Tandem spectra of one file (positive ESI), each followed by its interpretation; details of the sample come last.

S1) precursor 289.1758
{"ms2": [[55.0547, 36, "C4H7+"], [60.0449, 23, "C2H6NO+"], [70.0654, 25, "C4H8N+"], [71.9377, 14], [72.0811, 17, "C4H10N+"], [81.0337, 22, "C5H5O+"], [86.0601, 24, "C4H8NO+"], [86.0966, 99, "C5H12N+"], [87.0554, 15, "C3H7N2O+"], [98.0599, 13, "C5H8NO+ (loss of C8H17NO4)"], [100.0757, 44, "C5H10NO+ (loss of C8H15NO4)"], [101.0598, 194, "C5H9O2+ (loss of C8H16N2O3)"], [109.0764, 13, "C6H9N2+ (loss of C7H16O5)"], [113.0597, 20, "C6H9O2+ (loss of C7H16N2O3)"], [113.0711, 36, "C5H9N2O+ (loss of C8H16O4)"], [118.0865, 32, "C5H12NO2+ (loss of C8H13NO3)"], [131.0818, 188, "C5H11N2O2+ (loss of C8H14O3)"], [132.1022, 63, "C6H14NO2+ (loss of C7H11NO3)"], [134.8612, 13], [159.0762, 88, "C6H11N2O3+ (loss of C7H14O2)"], [172.8340, 13], [189.1234, 46, "C8H17N2O3+ (loss of C5H8O2)"], [205.9904, 14], [266.8961, 15], [267.8832, 35], [271.2370, 14], [272.1495, 18, "C13H22NO5+ (loss of NH3)"], [289.1758, 1000, "C13H25N2O5+ precursor"]]}
What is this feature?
Composition C13H25N2O5+; not identified further. Retention 47 s.

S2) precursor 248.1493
{"ms2": [[81.0701, 326, "C6H9+ (loss of C5H13NO5)"], [85.0649, 479, "C5H9O+ (loss of C6H13NO4)"], [86.0601, 315], [95.0857, 309, "C7H11+ (loss of C4H11NO5)"], [107.0492, 429, "C7H7O+ (loss of C4H15NO4)"], [107.0854, 375, "C8H11+ (loss of C3H11NO5)"], [109.0650, 430, "C7H9O+ (loss of C4H13NO4)"], [111.0805, 332, "C7H11O+ (loss of C4H11NO4)"], [116.0710, 462], [124.0873, 369], [125.0598, 264, "C7H9O2+ (loss of C4H13NO3)"], [127.1119, 274, "C8H15O+ (loss of C3H7NO4)"], [155.0706, 431, "C8H11O3+ (loss of C3H11NO2)"], [155.1068, 959, "C9H15O2+ (loss of C2H7NO3)"], [156.1021, 740, "C8H14NO2+ (loss of C3H8O3)"], [167.1070, 1000, "C10H15O2+ (loss of CH7NO3)"], [169.0860, 311, "C9H13O3+ (loss of C2H9NO2)"], [171.0654, 321, "C8H11O4+ (loss of C3H11NO)"], [184.0973, 796, "C9H14NO3+ (loss of C2H8O2)"], [185.1177, 641, "C10H17O3+ (loss of CH5NO2)"], [195.1021, 501, "C11H15O3+ (loss of 2 H2O + NH3)"], [197.1180, 745], [202.1076, 449, "C9H16NO4+ (loss of C2H6O)"], [213.0757, 294], [224.9273, 527], [226.9227, 272], [230.1035, 559], [231.0688, 356]]}
What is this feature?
Composition C11H22NO5+; not identified further. Retention 49 s.

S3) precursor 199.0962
{"ms2": [[71.0495, 275, "C4H7O+ (loss of C6H8O3)"], [74.0967, 210], [85.0285, 481, "C4H5O2+ (loss of C6H10O2)"], [93.0699, 281, "C7H9+ (loss of C3H6O4)"], [95.0492, 735, "C6H7O+ (loss of C4H8O3)"], [99.0441, 753, "C5H7O2+ (loss of C5H8O2)"], [109.0650, 330, "C7H9O+ (loss of C3H6O3)"], [111.0442, 191, "C6H7O2+ (loss of C4H8O2)"], [111.0806, 339, "C7H11O+ (loss of C3H4O3)"], [112.0759, 209], [121.0651, 298, "C8H9O+ (loss of C2H6O3)"], [123.0442, 1000, "C7H7O2+ (loss of C3H8O2)"], [127.0391, 202, "C6H7O3+ (loss of C4H8O)"], [128.9510, 701], [135.0807, 562, "C9H11O+ (loss of CH2O2 + H2O)"], [135.9458, 199], [137.0599, 490, "C8H9O2+ (loss of C2H6O2)"], [139.0757, 947, "C8H11O2+ (loss of C2H4O2)"], [146.9613, 252], [154.0864, 227], [155.0705, 266, "C8H11O3+ (loss of C2H4O)"], [158.9614, 240], [163.0754, 468, "C10H11O2+ (loss of 2 H2O)"], [165.0548, 885, "C9H9O3+ (loss of CH6O)"], [176.9741, 260], [181.0860, 426, "C10H13O3+ (loss of H2O)"], [183.0656, 769, "C9H11O4+ (loss of CH4)"], [199.0963, 378, "C10H15O4+ precursor"]]}
What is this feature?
Level 4: C10H15O4+. Retention 49 s.

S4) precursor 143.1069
{"ms2": [[55.0547, 163, "C4H7+ (loss of C4H8O2)"], [57.0703, 102, "C4H9+ (loss of C4H6O2)"], [67.0546, 55, "C5H7+ (loss of C3H8O2)"], [69.0338, 86, "C4H5O+ (loss of C4H10O)"], [69.0702, 45, "C5H9+ (loss of C3H6O2)"], [71.0494, 1000, "C4H7O+ (loss of C4H8O)"], [72.0527, 50], [73.0650, 148, "C4H9O+ (loss of C4H6O)"], [79.0544, 63, "C6H7+ (loss of C2H8O2)"], [81.0700, 60, "C6H9+ (loss of C2H6O2)"], [83.0492, 121, "C5H7O+ (loss of C3H8O)"], [83.0856, 131, "C6H11+ (loss of C2H4O2)"], [84.9598, 383], [85.0648, 530, "C5H9O+ (loss of C3H6O)"], [97.0649, 51, "C6H9O+ (loss of C2H6O)"], [97.1012, 244, "C7H13+ (loss of CH2O2)"], [98.0601, 42], [99.0441, 63, "C5H7O2+ (loss of C3H8)"], [100.1121, 52], [102.9703, 49], [107.0856, 629, "C8H11+ (loss of 2 H2O)"], [108.0889, 60], [120.0237, 109], [121.9663, 43], [122.0194, 47], [125.0963, 414, "C8H13O+ (loss of H2O)"], [143.1069, 163, "C8H15O2+ precursor"]]}
Which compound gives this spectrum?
Composition C8H15O2+; not identified further. Retention 52 s.

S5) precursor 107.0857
{"ms2": [[65.0389, 77, "C5H5+ (loss of C3H6)"], [67.0545, 97, "C5H7+ (loss of C3H4)"], [79.0544, 1000, "C6H7+ (loss of C2H4)"], [80.0497, 58], [80.0578, 56], [86.0065, 47], [91.0542, 979, "C7H7+ (loss of CH4)"], [92.0576, 90], [95.0492, 59], [97.0075, 84], [105.0700, 394], [107.0856, 922, "C8H11+ precursor"]]}
Identity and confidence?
Composition C8H11+; not identified further. Retention 53 s.
Ranked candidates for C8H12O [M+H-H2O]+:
2,5-dimethylcyclohexa-2,4-dien-1-ol, CC1=CC=C(C)C(O)C1: 0.07
1,5-dimethylcyclohexa-2,4-dien-1-ol, CC1=CC=CC(C)(O)C1: 0.06
1,4-dimethylcyclohexa-2,4-dien-1-ol, CC1=CCC(C)(O)C=C1: 0.05
not listed: 0.82

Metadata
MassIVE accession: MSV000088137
